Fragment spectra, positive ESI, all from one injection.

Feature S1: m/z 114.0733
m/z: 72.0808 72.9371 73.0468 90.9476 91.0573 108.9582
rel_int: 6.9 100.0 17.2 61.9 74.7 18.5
Unassigned. RT 553 s.

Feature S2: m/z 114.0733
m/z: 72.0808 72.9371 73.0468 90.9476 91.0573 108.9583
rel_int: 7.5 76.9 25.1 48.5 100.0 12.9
Unassigned. RT 595 s.

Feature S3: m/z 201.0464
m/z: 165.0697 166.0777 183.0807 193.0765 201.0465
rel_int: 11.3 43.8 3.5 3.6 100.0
The ion is C13H10Cl+. Class: Benzene and substituted derivatives. Estimated probability 1.00. RT 739 s.
Annotated peaks: 201.0465 precursor; 166.0777 C13H10+•; 165.0697 C13H9+ (loss of HCl)

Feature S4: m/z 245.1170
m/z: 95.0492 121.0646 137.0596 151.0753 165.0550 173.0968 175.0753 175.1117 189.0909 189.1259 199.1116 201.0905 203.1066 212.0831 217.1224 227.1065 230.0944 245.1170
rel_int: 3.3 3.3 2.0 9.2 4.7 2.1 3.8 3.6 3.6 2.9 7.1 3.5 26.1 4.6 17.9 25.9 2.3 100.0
The ion is C15H17O3+. Estimated probability 1.00. RT 743 s.
Annotated peaks: 245.1170 precursor; 227.1065 C15H15O2+ (loss of H2O); 217.1224 C14H17O2+ (loss of CO); 212.0831 C14H12O2+•; 203.1066 C13H15O2+ (loss of C2H2O); 201.0905 C13H13O2+ (loss of C2H4O); 199.1116 C14H15O+ (loss of CH2O2); 189.0909 C12H13O2+ (loss of C3H4O); 175.1117 C12H15O+ (loss of C3H2O2); 175.0753 C11H11O2+ (loss of C4H6O); 173.0968 C12H13O+ (loss of C3H4O2); 165.0550 C9H9O3+ (loss of C6H8); 151.0753 C9H11O2+ (loss of C6H6O); 137.0596 C8H9O2+; 121.0646 C8H9O+; 95.0492 C6H7O+

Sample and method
Sample origin: Homo sapiens
Preparation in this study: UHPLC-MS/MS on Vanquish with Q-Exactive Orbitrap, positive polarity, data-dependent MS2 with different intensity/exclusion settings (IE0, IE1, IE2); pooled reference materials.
Material: serum
Method: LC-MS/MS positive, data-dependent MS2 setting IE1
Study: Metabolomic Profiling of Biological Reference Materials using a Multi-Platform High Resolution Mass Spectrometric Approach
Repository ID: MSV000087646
